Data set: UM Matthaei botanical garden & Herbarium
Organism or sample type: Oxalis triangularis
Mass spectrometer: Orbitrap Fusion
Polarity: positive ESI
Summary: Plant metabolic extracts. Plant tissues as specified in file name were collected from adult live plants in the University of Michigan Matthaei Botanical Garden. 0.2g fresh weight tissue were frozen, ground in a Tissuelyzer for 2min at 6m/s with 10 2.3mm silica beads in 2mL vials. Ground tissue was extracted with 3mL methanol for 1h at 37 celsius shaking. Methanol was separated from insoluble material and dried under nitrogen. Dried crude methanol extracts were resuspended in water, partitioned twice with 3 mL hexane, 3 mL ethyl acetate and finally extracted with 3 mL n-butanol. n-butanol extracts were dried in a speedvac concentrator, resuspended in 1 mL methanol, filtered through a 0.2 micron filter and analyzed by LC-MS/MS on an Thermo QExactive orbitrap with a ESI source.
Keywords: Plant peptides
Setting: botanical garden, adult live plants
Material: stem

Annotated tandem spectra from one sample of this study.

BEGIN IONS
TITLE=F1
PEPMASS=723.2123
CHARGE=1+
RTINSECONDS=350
69.034 3
139.976 3
242.898 3
283.059 16 C16H11O5+
295.060 8 C17H11O5+
313.070 100 C17H13O6+
323.090 11 C19H15O5+
333.075 6 C20H13O5+
337.070 54 C19H13O6+
337.208 7
351.087 9 C20H15O6+
361.069 11 C21H13O6+
379.081 48 C21H15O7+
427.461 4
427.515 4
507.127 4
525.139 47 C27H25O11+
543.151 31 C27H27O12+
561.159 6 C27H29O13+
END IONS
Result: Ion C33H39O18+, likely [M+H]+ of C33H38O18; structure open.

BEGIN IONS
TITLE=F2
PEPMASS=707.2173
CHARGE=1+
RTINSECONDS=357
181.784 2
271.059 4
272.759 3
283.060 9 C16H11O5+
295.060 23 C17H11O5+
313.070 70 C17H13O6+
337.070 11 C19H13O6+
337.202 5 C19H29O5+
337.238 4
337.266 3
343.081 7 C18H15O7+
357.015 3
379.082 7 C21H15O7+
404.787 3
427.501 3
525.140 25 C27H25O11+
543.148 30 C27H27O12+
548.043 3
549.715 3
561.159 100 C27H29O13+
562.895 3
707.219 3 C33H39O17+ (precursor)
END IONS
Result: Ion C33H39O17+, likely [M+H]+ of C33H38O17; structure open. Likely class: Flavonoids.

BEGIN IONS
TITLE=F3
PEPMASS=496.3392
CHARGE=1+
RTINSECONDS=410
86.097 6 C5H12N+
104.107 79 C5H14NO+
168.887 4
184.073 100 C5H15NO4P+
265.125 4
313.276 5
337.217 7
337.252 7 C17H38O4P+
341.872 4
355.360 4
478.330 7 C24H49NO6P+ (H2O lost)
496.340 27 C24H51NO7P+ (precursor)
END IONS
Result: Level 3: LPC 16:0 | C24H50NO7P | [M+H]+.

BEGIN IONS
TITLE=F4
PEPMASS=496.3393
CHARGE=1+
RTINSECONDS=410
60.082 3
86.097 4 C5H12N+
104.107 80 C5H14NO+
110.896 3
125.000 3
165.102 3
184.073 100 C5H15NO4P+
274.296 3
337.163 6
337.212 3
478.329 17 C24H49NO6P+ (H2O lost)
496.339 31 C24H51NO7P+ (precursor)
END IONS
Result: LPC 16:0, C24H50NO7P, [M+H]+; lysophosphatidylcholine by its class-specific fragments.

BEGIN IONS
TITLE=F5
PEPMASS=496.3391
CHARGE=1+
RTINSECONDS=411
68.918 2
86.097 8 C5H12N+
104.107 72 C5H14NO+
184.073 100 C5H15NO4P+
304.091 3
313.273 3
337.183 3
337.224 6
478.327 10 C24H49NO6P+ (H2O lost)
496.339 27 C24H51NO7P+ (precursor)
END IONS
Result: Level 3: LPC 16:0 | C24H50NO7P | [M+H]+.

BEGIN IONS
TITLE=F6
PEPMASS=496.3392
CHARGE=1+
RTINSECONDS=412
86.097 9 C5H12N+
87.033 2
104.107 87 C5H14NO+
166.889 2
184.073 100 C5H15NO4P+
225.199 3
312.020 3
337.214 5 C16H34O5P+
374.014 2
478.327 10
496.338 30 C24H51NO7P+ (precursor)
END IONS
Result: Level 3: LPC 16:0 | C24H50NO7P | [M+H]+.

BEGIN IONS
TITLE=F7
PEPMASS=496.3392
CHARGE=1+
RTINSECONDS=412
86.097 7 C5H12N+
104.107 79 C5H14NO+
113.022 2
168.901 2
179.901 2
184.073 100 C5H15NO4P+
278.873 2
294.037 2
313.274 3
337.212 6
427.524 3
478.328 10 C24H49NO6P+ (H2O lost)
496.338 31 C24H51NO7P+ (precursor)
END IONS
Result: lysophosphatidylcholine; LPC 16:0; C24H50NO7P; [M+H]+.

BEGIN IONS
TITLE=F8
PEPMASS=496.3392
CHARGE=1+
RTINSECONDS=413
60.082 3
86.097 5 C5H12N+
104.107 79 C5H14NO+
120.082 2
154.148 2
184.073 100 C5H15NO4P+
258.109 4
301.038 3
337.137 3
337.175 6
337.239 3
427.429 4
478.326 13
496.338 29 C24H51NO7P+ (precursor)
END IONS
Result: lysophosphatidylcholine; LPC 16:0; C24H50NO7P; [M+H]+.
